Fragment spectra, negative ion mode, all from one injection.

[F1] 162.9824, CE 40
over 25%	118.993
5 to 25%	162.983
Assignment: Best structure, with high confidence: PFPrA, O=C(O)C(F)(F)C(F)(F)F (C3HF5O2, [M-H]-). Confidence 0.93. tR 125 s.
Possible structures for C3HF5O2 [M-H]- (probability): 0.93 PFPrA, O=C(O)C(F)(F)C(F)(F)F | 0.07 not listed
Assigned peaks: 162.983 = C3F5O2- (precursor) | 118.993 = C2F5- (CO2 lost)

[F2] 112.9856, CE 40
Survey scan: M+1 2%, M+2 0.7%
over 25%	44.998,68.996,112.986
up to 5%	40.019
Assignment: The ion is C2F3O2-. Likely class: Carboxylic acids and derivatives. Possibly formed in the source. Confidence 0.98. tR 125 s.
Assigned peaks: 112.986 = C2F3O2- (precursor) | 68.996 = CF3- (CO2 lost)

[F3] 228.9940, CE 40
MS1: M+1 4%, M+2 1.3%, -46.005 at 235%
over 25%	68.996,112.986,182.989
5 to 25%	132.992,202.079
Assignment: The ion is C4H3F6O4-. Likely class: Organooxygen compounds. Confidence 0.99. tR 126 s.
Assigned peaks: 182.989 = C3HF6O2- (CH2O2 lost) | 132.992 = C2HF4O2- (C2H2F2O2 lost) | 112.986 = C2F3O2- | 68.996 = CF3-

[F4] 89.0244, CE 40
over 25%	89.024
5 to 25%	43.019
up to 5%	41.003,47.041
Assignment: The ion is C3H5O3-. Confidence 1.00. tR 127 s.
Assigned peaks: 89.024 = C3H5O3- (precursor) | 43.019 = C2H3O- (CH2O2 lost) | 41.003 = C2HO- (CH4O2 lost)

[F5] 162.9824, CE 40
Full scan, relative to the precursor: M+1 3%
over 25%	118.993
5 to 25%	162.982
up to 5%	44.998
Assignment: Best structure, with high confidence: PFPrA, O=C(O)C(F)(F)C(F)(F)F (C3HF5O2, [M-H]-). Confidence 0.93. tR 128 s.
Possible structures for C3HF5O2 [M-H]- (probability): 0.93 PFPrA, O=C(O)C(F)(F)C(F)(F)F | 0.07 not listed
Assigned peaks: 162.982 = C3F5O2- (precursor) | 118.993 = C2F5- (CO2 lost)

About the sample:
Study organism: Gastrolobium bilobum
MS platform: Thermo Orbitrap Exploris 240
Preparation in this study: Frozen ground tissue extracted with biphasic MTBE/water/acetonitrile; aqueous phase analysed by HILIC ( BEH) on Orbitrap Exploris 240, negative mode; MS/MS on pooled samples.
Treatment: untreated control
Run details: chromatography: HILIC; Acquity BEH (50 mm length × 2.1 mm i.d. 1.7 µm particle size); material: Plant; tissue factor: Bacteria Extract; treatment factor: No Treatment
Title: Untargeted analysis of Gastrolobium bilobum
